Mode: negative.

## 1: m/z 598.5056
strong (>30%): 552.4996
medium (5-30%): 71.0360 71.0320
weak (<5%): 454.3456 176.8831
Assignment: Composition C35H68NO6-; not identified further. Class: Sphingolipids. RT 12.1 min. Collision energy 21.5.
Peak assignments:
- 552.4996: C34H66NO4- (CH2O2 lost)

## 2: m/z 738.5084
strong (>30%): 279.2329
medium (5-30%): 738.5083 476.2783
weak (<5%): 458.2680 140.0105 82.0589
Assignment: Fragments are those of a phosphatidylethanolamine. Mass fits PE 18:2_18:2, C41H74NO8P, as [M-H]-. Chain lengths come from the fragments; sn-positions and double-bond positions are open. RT 12.1 min. Collision energy 21.5.
Peak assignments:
- 279.2329: C18H31O2-
- 476.2783: C23H43NO7P-
- 738.5083: precursor

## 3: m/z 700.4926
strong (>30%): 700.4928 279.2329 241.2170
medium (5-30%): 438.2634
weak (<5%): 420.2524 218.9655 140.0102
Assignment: phosphatidylethanolamine; PE 15:0_18:2; C38H72NO8P; [M-H]-. RT 12.1 min. Collision energy 21.5.
Peak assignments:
- 241.2170: C15H29O2-
- 279.2329: C18H31O2-
- 438.2634: C20H41NO7P-
- 700.4928: precursor

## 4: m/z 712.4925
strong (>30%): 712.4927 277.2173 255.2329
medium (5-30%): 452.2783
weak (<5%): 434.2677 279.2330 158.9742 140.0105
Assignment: [M-H]- of PE 16:0_18:3, C39H72NO8P (rule-based lipid annotation). RT 12.1 min. Collision energy 21.5.
Peak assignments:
- 255.2329: C16H31O2-
- 277.2173: C18H29O2-
- 452.2783: C21H43NO7P-
- 712.4927: precursor

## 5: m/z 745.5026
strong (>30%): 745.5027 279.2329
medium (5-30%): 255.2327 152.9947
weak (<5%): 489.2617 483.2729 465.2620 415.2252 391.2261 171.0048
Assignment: Lipid: PG 16:0_18:2 (C40H75O10P, [M-H]-). RT 12.3 min. Collision energy 21.5.
Peak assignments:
- 255.2327: C16H31O2-
- 279.2329: C18H31O2-
- 391.2261: C19H36O6P-
- 483.2729: C22H44O9P-
- 745.5027: precursor

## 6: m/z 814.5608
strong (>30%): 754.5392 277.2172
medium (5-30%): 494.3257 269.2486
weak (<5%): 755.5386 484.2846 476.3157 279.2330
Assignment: [M+HCOO]- of PC 17:0_18:3, C43H80NO8P (rule-based lipid annotation). RT 12.4 min. Collision energy 21.5.
Peak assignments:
- 269.2486: C17H33O2-
- 277.2172: C18H29O2-
- 494.3257: C24H49NO7P-
- 754.5392: C42H77NO8P- (C2H4O2 lost)

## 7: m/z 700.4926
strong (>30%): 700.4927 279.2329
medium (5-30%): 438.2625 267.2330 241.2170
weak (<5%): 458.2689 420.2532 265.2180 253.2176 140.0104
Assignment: phosphatidylethanolamine; PE 15:0_18:2; C38H72NO8P; [M-H]-. Chain lengths come from the fragments; sn-positions and double-bond positions are open. RT 12.5 min. Collision energy 21.5.
Peak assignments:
- 241.2170: C15H29O2-
- 253.2176: C16H29O2-
- 265.2180: C17H29O2-
- 267.2330: C17H31O2-
- 279.2329: C18H31O2-
- 438.2625: C20H41NO7P-
- 700.4927: precursor

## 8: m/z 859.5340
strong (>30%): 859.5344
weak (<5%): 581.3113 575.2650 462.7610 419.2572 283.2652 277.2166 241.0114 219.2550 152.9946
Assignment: Head-group and chain ions give phosphatidylinositol: PI 18:0_18:3, C45H81O13P, [M-H]-. RT 12.5 min. Collision energy 21.5.
Peak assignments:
- 241.0114: C6H10O8P-
- 277.2166: C18H29O2-
- 419.2572: C21H40O6P-
- 859.5344: precursor

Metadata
Organism or sample type: Solanum lycopersicum
Acquired on: Thermo Q Exactive Plus Orbitrap
Preparation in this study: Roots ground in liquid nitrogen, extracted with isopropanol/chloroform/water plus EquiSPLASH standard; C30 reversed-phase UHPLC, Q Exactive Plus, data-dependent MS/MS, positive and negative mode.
Method: C30 reversed phase, negative mode
Strain: Moneymaker
Treatment: control (no waterlogging)
Extract: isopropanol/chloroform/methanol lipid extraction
Material: roots
Project: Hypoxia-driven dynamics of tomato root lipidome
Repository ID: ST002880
